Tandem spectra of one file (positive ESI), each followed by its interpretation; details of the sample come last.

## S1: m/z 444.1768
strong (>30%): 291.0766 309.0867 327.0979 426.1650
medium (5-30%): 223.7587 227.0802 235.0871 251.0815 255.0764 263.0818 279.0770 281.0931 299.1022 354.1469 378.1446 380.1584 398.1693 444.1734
Ion C22H26N3O7+, likely [M+H]+ of C22H25N3O7; structure open. Class: Harmala alkaloids. (p = 0.98). tR 3.9 min.
Fragment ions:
227.0802 = C10H13NO5+•
235.0871 = C15H11N2O+
251.0815 = C15H11N2O2+
255.0764 = C14H11N2O3+
263.0818 = C16H11N2O2+
279.0770 = C16H11N2O3+
281.0931 = C16H13N2O3+
309.0867 = C17H13N2O4+
327.0979 = C17H15N2O5+
378.1446 = C21H20N3O4+
380.1584 = C18H24N2O7+•
444.1734 = C22H26N3O7+ (precursor)

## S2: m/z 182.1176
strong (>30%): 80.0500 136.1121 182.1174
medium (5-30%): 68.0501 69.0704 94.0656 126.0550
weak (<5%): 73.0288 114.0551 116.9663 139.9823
Composition C10H16NO2+; not identified further. Class: Carboxylic acids and derivatives. Possibly formed in the source. (p = 1.00). tR 3.9 min.
Fragment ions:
68.0501 = C4H6N+
69.0704 = C5H9+
80.0500 = C5H6N+
94.0656 = C6H8N+
126.0550 = C6H8NO2+
136.1121 = C9H14N+
182.1174 = C10H16NO2+ (precursor)

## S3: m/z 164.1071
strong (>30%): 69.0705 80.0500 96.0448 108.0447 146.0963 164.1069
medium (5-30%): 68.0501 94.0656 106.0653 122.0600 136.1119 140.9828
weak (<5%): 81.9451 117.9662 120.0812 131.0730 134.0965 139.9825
Composition C10H14NO+; not identified further. Possibly formed in the source. (p = 1.00). tR 3.9 min.
Fragment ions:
68.0501 = C4H6N+
69.0705 = C5H9+
80.0500 = C5H6N+
94.0656 = C6H8N+
96.0448 = C5H6NO+
106.0653 = C7H8N+
108.0447 = C6H6NO+
120.0812 = C8H10N+
122.0600 = C7H8NO+
134.0965 = C9H12N+
136.1119 = C9H14N+
146.0963 = C10H12N+
164.1069 = C10H14NO+ (precursor)

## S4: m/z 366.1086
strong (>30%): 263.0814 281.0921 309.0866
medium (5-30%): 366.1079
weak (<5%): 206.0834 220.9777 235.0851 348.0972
Ion C19H16N3O5+, likely [M+H]+ of C19H15N3O5; structure open. (p = 0.98). tR 3.9 min.
Fragment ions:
263.0814 = C16H11N2O2+
281.0921 = C16H13N2O3+
309.0866 = C17H13N2O4+
366.1079 = C19H16N3O5+ (precursor)
Structure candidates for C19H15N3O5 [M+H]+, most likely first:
O=C(O)CNC(=O)c1cc2c([nH]c3ccccc32)c(-c2ccc(CO)o2)n1 (in silico): 0.18
something else: 0.82

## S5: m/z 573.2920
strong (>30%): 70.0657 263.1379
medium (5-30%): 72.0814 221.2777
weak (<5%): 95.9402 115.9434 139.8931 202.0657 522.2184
Ion C29H41N4O8+, likely [M+H]+ of C29H40N4O8; structure open. Class: Carboxylic acids and derivatives. Another ion of the same compound would help confirm this. (p = 0.91). tR 3.9 min.
Fragment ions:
70.0657 = C4H8N+
72.0814 = C4H10N+

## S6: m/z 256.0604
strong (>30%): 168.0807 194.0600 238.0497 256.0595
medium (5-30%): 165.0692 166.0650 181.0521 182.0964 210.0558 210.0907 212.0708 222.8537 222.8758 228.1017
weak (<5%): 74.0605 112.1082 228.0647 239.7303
Ion C14H10NO4+, likely [M+H]+ of C14H9NO4; structure open. Class: Indoles and derivatives. (p = 0.96). tR 3.9 min.
Fragment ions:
165.0692 = C13H9+
166.0650 = C12H8N+
168.0807 = C12H10N+
194.0600 = C13H8NO+
210.0558 = C13H8NO2+
212.0708 = C13H10NO2+
238.0497 = C14H8NO3+
256.0595 = C14H10NO4+ (precursor)
Structure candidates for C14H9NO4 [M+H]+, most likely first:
9H-carbazole-3,6-dicarboxylic acid, O=C(O)c1ccc2[nH]c3ccc(C(=O)O)cc3c2c1: 0.45
9H-carbazole-2,3-dicarboxylic acid, O=C(O)c1cc2[nH]c3ccccc3c2cc1C(=O)O: 0.11
9H-carbazole-1,8-dicarboxylic acid, O=C(O)c1cccc2c1[nH]c1c(C(=O)O)cccc12: 0.10
9H-carbazole-2,7-dicarboxylic acid, O=C(O)c1ccc2c(c1)[nH]c1cc(C(=O)O)ccc12: 0.07
something else: 0.27

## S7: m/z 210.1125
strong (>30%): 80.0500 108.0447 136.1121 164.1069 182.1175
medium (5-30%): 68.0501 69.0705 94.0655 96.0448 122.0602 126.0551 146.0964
Ion C11H16NO3+, likely [M+H]+ of C11H15NO3; structure open. Class: Carboxylic acids and derivatives. (p = 1.00). tR 3.9 min.
Fragment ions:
68.0501 = C4H6N+
69.0705 = C5H9+
80.0500 = C5H6N+
94.0655 = C6H8N+
96.0448 = C5H6NO+
108.0447 = C6H6NO+
122.0602 = C7H8NO+
126.0551 = C6H8NO2+
136.1121 = C9H14N+
146.0964 = C10H12N+
164.1069 = C10H14NO+
182.1175 = C10H16NO2+
Structure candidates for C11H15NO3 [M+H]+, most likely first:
2-(2-formylpyrrol-1-yl)-4-methylpentanoic acid, CC(C)CC(C(=O)O)n1cccc1C=O: 0.24
2-(2-formylpyrrol-1-yl)-3-methylpentanoic acid, CCC(C)C(C(=O)O)n1cccc1C=O: 0.15
6-(5-formyl-1H-pyrrol-2-yl)hexanoic acid, O=Cc1ccc(CCCCCC(=O)O)[nH]1: 0.05
something else: 0.56

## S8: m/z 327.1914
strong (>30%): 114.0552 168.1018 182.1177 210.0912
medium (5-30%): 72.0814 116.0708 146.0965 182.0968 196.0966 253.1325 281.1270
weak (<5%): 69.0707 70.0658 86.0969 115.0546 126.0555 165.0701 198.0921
Tentative composition C16H27N2O5+. (p = 0.61). tR 3.9 min.
Fragment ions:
72.0814 = C4H10N+
86.0969 = C5H12N+
114.0552 = C5H8NO2+
116.0708 = C5H10NO2+
146.0965 = C10H12N+
168.1018 = C9H14NO2+
182.0968 = C13H12N+
182.1177 = C10H16NO2+
196.0966 = C10H14NO3+
210.0912 = C14H12NO+

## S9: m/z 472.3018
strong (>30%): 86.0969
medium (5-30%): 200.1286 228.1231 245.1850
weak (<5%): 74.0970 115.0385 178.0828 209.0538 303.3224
Ion C23H42N3O7+, likely [M+H]+ of C23H41N3O7; structure open. (p = 0.96). tR 3.9 min.
Fragment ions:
74.0970 = C4H12N+
86.0969 = C5H12N+
115.0385 = C5H7O3+
200.1286 = C10H18NO3+
228.1231 = C11H18NO4+

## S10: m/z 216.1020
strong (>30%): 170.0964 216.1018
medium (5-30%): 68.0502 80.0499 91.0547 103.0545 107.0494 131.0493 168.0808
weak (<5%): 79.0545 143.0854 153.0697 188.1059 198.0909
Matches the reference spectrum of 3-phenyl-2-pyrrolylpropanoic acid. Formula C13H13NO2, ion [M+H]+, structure O=C(O)C(Cc1ccccc1)n1cccc1. Regioisomers cannot be ruled out by MS2. (Phenylpropanoids and polyketides > Phenylpropanoic acids). tR 3.9 min.
Fragment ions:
68.0502 = C4H6N+ (*n1cccc1)
79.0545 = C6H7+ (*c1ccccc1)
80.0499 = C5H6N+
91.0547 = C7H7+ benzyl/tropylium
103.0545 = C8H7+
107.0494 = C7H7O+
131.0493 = C9H7O+
143.0854 = C11H11+
153.0697 = C12H9+
168.0808 = C12H10N+
170.0964 = C12H12N+
216.1018 = C13H14NO2+ (precursor)

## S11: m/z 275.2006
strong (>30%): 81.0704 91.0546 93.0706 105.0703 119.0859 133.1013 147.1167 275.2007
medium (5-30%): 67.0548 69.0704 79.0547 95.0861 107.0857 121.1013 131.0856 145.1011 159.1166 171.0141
Composition C18H27O2+; not identified further. Class: Fatty Acyls. (p = 1.00). tR 3.9 min.
Fragment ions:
67.0548 = C5H7+
69.0704 = C5H9+
79.0547 = C6H7+
81.0704 = C6H9+
91.0546 = C7H7+
93.0706 = C7H9+
95.0861 = C7H11+
105.0703 = C8H9+
107.0857 = C8H11+
119.0859 = C9H11+
121.1013 = C9H13+
131.0856 = C10H11+
133.1013 = C10H13+
145.1011 = C11H13+
147.1167 = C11H15+
159.1166 = C12H15+
275.2007 = C18H27O2+ (precursor)

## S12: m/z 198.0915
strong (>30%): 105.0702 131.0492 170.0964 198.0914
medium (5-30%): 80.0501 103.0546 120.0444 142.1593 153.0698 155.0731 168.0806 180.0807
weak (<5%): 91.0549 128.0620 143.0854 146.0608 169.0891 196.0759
Composition C13H12NO+; not identified further. (p = 0.99). tR 3.9 min.
Fragment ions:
80.0501 = C5H6N+
103.0546 = C8H7+
105.0702 = C8H9+
120.0444 = C7H6NO+
131.0492 = C9H7O+
153.0698 = C12H9+
168.0806 = C12H10N+
170.0964 = C12H12N+
180.0807 = C13H10N+
198.0914 = C13H12NO+ (precursor)

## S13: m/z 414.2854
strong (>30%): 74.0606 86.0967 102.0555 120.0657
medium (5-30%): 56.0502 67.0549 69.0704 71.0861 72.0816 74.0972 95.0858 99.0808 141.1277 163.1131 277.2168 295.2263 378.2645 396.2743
Ion C22H40NO6+, likely [M+H]+ of C22H39NO6; structure open. Class: Carboxylic acids and derivatives. (p = 0.95). tR 4.0 min.
Fragment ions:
56.0502 = C3H6N+
67.0549 = C5H7+
69.0704 = C5H9+
71.0861 = C5H11+
72.0816 = C4H10N+
74.0606 = C3H8NO+
74.0972 = C4H12N+
86.0967 = C5H12N+
95.0858 = C7H11+
99.0808 = C6H11O+
102.0555 = C4H8NO2+
120.0657 = C4H10NO3+
141.1277 = C9H17O+
277.2168 = C18H29O2+
378.2645 = C22H36NO4+
396.2743 = C22H38NO5+

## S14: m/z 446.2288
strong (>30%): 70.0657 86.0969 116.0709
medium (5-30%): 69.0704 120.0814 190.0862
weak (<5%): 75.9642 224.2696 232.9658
Ion C23H32N3O6+, likely [M+H]+ of C23H31N3O6; structure open. Class: Carboxylic acids and derivatives. (p = 0.94). tR 4.0 min.
Fragment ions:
69.0704 = C5H9+
70.0657 = C4H8N+
86.0969 = C5H12N+
116.0709 = C5H10NO2+
120.0814 = C8H10N+
190.0862 = C11H12NO2+

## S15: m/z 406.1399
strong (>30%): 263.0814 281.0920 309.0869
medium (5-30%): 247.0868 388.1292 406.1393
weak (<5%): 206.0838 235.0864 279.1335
Ion C22H20N3O5+, likely [M+H]+ of C22H19N3O5; structure open. (p = 0.96). tR 4.0 min.
Fragment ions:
247.0868 = C16H11N2O+
263.0814 = C16H11N2O2+
281.0920 = C16H13N2O3+
309.0869 = C17H13N2O4+
388.1292 = C22H18N3O4+
406.1393 = C22H20N3O5+ (precursor)
Structure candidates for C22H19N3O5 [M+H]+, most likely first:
O=C(O)C1CCCN1C(=O)c1cc2c([nH]c3ccccc32)c(-c2ccc(CO)o2)n1 (in silico): 0.21
something else: 0.79

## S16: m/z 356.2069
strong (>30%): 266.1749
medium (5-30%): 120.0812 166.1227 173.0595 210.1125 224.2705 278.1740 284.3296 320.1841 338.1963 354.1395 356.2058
Composition C18H30NO6+; not identified further. (p = 0.99). tR 4.0 min.
Fragment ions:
120.0812 = C8H10N+
166.1227 = C10H16NO+
173.0595 = C11H9O2+
210.1125 = C11H16NO3+
266.1749 = C15H24NO3+
338.1963 = C18H28NO5+
356.2058 = C18H30NO6+ (precursor)

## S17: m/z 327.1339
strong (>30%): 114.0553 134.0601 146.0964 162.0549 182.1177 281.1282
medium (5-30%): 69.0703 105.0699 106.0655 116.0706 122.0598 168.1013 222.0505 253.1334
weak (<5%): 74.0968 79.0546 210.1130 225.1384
Ion C18H19N2O4+, likely [M+H]+ of C18H18N2O4; structure open. Class: Carboxylic acids and derivatives. (p = 0.87). tR 4.0 min.
Fragment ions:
69.0703 = C5H9+
74.0968 = C4H12N+
105.0699 = C8H9+
106.0655 = C7H8N+
114.0553 = C5H8NO2+
116.0706 = C5H10NO2+
122.0598 = C7H8NO+
134.0601 = C8H8NO+
146.0964 = C10H12N+
162.0549 = C9H8NO2+
168.1013 = C9H14NO2+
253.1334 = C16H17N2O+
281.1282 = C17H17N2O2+

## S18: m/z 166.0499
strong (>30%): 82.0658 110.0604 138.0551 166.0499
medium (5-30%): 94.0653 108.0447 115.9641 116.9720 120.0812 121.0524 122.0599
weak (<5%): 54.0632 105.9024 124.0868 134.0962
Composition C8H8NO3+; not identified further. (p = 1.00). tR 4.0 min.
Fragment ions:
82.0658 = C5H8N+
94.0653 = C6H8N+
108.0447 = C6H6NO+
110.0604 = C6H8NO+
121.0524 = C7H7NO+•
122.0599 = C7H8NO+
138.0551 = C7H8NO2+
166.0499 = C8H8NO3+ (precursor)

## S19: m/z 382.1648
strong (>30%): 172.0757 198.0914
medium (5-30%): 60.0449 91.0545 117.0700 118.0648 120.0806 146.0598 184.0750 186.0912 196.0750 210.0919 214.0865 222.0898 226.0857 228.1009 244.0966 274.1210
Composition C22H24NO5+; not identified further. (p = 0.95). tR 4.0 min.
Fragment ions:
60.0449 = C2H6NO+
91.0545 = C7H7+
117.0700 = C9H9+
118.0648 = C8H8N+
120.0806 = C8H10N+
146.0598 = C9H8NO+
172.0757 = C11H10NO+
186.0912 = C12H12NO+
198.0914 = C13H12NO+
210.0919 = C14H12NO+
214.0865 = C13H12NO2+
222.0898 = C12H14O4+•
226.0857 = C14H12NO2+
244.0966 = C14H14NO3+
274.1210 = C16H18O4+•

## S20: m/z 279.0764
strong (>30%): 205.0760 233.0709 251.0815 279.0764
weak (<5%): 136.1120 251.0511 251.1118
Ion C16H11N2O3+, likely [M+H]+ of C16H10N2O3; structure open. (p = 0.98). tR 4.0 min.
Fragment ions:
205.0760 = C14H9N2+
233.0709 = C15H9N2O+
251.0815 = C15H11N2O2+
279.0764 = C16H11N2O3+ (precursor)
Structure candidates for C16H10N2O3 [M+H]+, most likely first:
1-(furan-3-yl)-9H-pyrido[3,4-b]indole-3-carboxylic acid, O=C(O)c1cc2c([nH]c3ccccc32)c(-c2ccoc2)n1: 0.24
Dehydroxymethylflazine, O=C(O)c1cc2c([nH]c3ccccc32)c(-c2ccco2)n1: 0.23
O=C(O)C(=O)c1c[nH]c2c1ccc1c3ccccc3[nH]c12: 0.04
11-oxo-5,10-dihydroindolo[3,2-b]quinoline-9-carboxylic acid, O=C(O)c1cccc2c1[nH]c1c(=O)c3ccccc3[nH]c12: 0.03
something else: 0.46

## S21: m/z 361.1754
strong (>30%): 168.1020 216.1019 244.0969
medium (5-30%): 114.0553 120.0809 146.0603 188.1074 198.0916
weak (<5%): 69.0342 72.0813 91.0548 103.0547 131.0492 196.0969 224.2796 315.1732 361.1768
Formula C19H24N2O5 ([M+H]+), rings plus double bonds: 9. No structure assigned. tR 4.0 min.
Fragment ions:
69.0342 = C4H5O+
91.0548 = C7H7+
114.0553 = C5H8NO2+
120.0809 = C8H10N+
131.0492 = C9H7O+
146.0603 = C9H8NO+
168.1020 = C9H14NO2+
188.1074 = C12H14NO+
196.0969 = C10H14NO3+
198.0916 = C13H12NO+
216.1019 = C13H14NO2+
244.0969 = C14H14NO3+
361.1768 = C19H25N2O5+ (precursor)

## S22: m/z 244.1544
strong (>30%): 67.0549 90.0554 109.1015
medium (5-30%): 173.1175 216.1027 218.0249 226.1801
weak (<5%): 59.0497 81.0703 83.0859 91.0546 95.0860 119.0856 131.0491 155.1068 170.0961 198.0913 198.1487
Composition C12H22NO4+; not identified further. Class: Carboxylic acids and derivatives. (p = 1.00). tR 4.0 min.
Fragment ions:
67.0549 = C5H7+
81.0703 = C6H9+
90.0554 = C3H8NO2+
109.1015 = C8H13+
173.1175 = C9H17O3+
198.1487 = C11H20NO2+

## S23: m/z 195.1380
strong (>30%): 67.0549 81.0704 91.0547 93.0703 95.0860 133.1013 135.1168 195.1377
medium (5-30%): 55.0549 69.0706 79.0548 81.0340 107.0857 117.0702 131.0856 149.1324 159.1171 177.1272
Composition C12H19O2+; not identified further. (p = 1.00). tR 4.1 min.
Fragment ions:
55.0549 = C4H7+
67.0549 = C5H7+
69.0706 = C5H9+
79.0548 = C6H7+
81.0340 = C5H5O+
81.0704 = C6H9+
91.0547 = C7H7+
93.0703 = C7H9+
95.0860 = C7H11+
107.0857 = C8H11+
117.0702 = C9H9+
131.0856 = C10H11+
133.1013 = C10H13+
135.1168 = C10H15+
149.1324 = C11H17+
159.1171 = C12H15+
177.1272 = C12H17O+
195.1377 = C12H19O2+ (precursor)

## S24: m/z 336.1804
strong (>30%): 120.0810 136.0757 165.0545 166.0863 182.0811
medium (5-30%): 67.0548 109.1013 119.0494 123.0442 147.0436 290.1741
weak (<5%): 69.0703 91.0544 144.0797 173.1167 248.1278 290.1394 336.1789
Ion C18H26NO5+, likely [M+H]+ of C18H25NO5; structure open. Class: Carboxylic acids and derivatives. (p = 0.96). tR 4.1 min.
Fragment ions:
67.0548 = C5H7+
109.1013 = C8H13+
119.0494 = C8H7O+
120.0810 = C8H10N+
123.0442 = C7H7O2+
136.0757 = C8H10NO+
147.0436 = C9H7O2+
165.0545 = C9H9O3+
166.0863 = C9H12NO2+
182.0811 = C9H12NO3+
336.1789 = C18H26NO5+ (precursor)
Structure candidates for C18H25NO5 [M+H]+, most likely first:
3-(4-hydroxyphenyl)-2-(3-oxononanoylamino)propanoic acid, CCCCCCC(=O)CC(=O)NC(Cc1ccc(O)cc1)C(=O)O: 0.19
CC(=O)CCCCCCC(=O)NC(Cc1ccc(O)cc1)C(=O)O (in silico): 0.09
something else: 0.72

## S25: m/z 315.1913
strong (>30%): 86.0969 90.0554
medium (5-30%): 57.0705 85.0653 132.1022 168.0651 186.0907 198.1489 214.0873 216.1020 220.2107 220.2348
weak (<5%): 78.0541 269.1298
Ion C15H27N2O5+, likely [M+H]+ of C15H26N2O5; structure open. Class: Carboxylic acids and derivatives. (p = 0.96). tR 4.1 min.
Fragment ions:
57.0705 = C4H9+
85.0653 = C5H9O+
86.0969 = C5H12N+
90.0554 = C3H8NO2+
132.1022 = C6H14NO2+
168.0651 = C8H10NO3+
186.0907 = C12H12NO+
198.1489 = C11H20NO2+
216.1020 = C13H14NO2+

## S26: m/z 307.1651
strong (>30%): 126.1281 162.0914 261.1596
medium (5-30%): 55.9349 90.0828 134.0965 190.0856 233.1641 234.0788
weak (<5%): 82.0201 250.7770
Ion C16H23N2O4+, likely [M+H]+ of C16H22N2O4; structure open. Class: Carboxylic acids and derivatives. (p = 0.89). tR 4.1 min.
Fragment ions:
126.1281 = C8H16N+
134.0965 = C9H12N+
162.0914 = C10H12NO+
190.0856 = C11H12NO2+
261.1596 = C15H21N2O2+

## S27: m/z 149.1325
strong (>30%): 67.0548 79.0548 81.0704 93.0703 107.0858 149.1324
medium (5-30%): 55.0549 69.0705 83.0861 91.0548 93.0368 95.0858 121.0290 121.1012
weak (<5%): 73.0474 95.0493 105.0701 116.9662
Composition C11H17+; not identified further. (p = 1.00). tR 4.1 min.
Fragment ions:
55.0549 = C4H7+
67.0548 = C5H7+
69.0705 = C5H9+
79.0548 = C6H7+
81.0704 = C6H9+
83.0861 = C6H11+
91.0548 = C7H7+
93.0703 = C7H9+
95.0858 = C7H11+
107.0858 = C8H11+
121.1012 = C9H13+
149.1324 = C11H17+ (precursor)

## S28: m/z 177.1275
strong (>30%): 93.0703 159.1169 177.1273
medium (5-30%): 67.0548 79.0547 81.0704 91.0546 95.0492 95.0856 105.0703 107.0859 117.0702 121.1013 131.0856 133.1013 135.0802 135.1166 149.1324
Composition C12H17O+; not identified further. (p = 1.00). tR 4.1 min.
Fragment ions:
67.0548 = C5H7+
79.0547 = C6H7+
81.0704 = C6H9+
91.0546 = C7H7+
93.0703 = C7H9+
95.0492 = C6H7O+
95.0856 = C7H11+
105.0703 = C8H9+
107.0859 = C8H11+
117.0702 = C9H9+
121.1013 = C9H13+
131.0856 = C10H11+
133.1013 = C10H13+
135.0802 = C9H11O+
135.1166 = C10H15+
149.1324 = C11H17+
159.1169 = C12H15+
177.1273 = C12H17O+ (precursor)

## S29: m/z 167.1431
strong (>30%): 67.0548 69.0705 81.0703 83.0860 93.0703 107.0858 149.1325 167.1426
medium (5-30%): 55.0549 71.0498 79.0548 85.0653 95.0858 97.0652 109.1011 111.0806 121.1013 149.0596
Composition C11H19O+; not identified further. (p = 1.00). tR 4.1 min.
Fragment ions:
55.0549 = C4H7+
67.0548 = C5H7+
69.0705 = C5H9+
71.0498 = C4H7O+
79.0548 = C6H7+
81.0703 = C6H9+
83.0860 = C6H11+
85.0653 = C5H9O+
93.0703 = C7H9+
95.0858 = C7H11+
97.0652 = C6H9O+
107.0858 = C8H11+
109.1011 = C8H13+
111.0806 = C7H11O+
121.1013 = C9H13+
149.1325 = C11H17+
167.1426 = C11H19O+ (precursor)

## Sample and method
Listed for the study as a whole: Botrytis cinerea, Bacillus subtilis
Acquired on: Q Exactive HF
Study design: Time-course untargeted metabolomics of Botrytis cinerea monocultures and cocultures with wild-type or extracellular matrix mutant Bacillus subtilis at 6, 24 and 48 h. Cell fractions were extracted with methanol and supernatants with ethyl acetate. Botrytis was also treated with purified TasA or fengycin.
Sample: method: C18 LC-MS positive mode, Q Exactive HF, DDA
Data set: Botrytis-Bacillus - Interaction
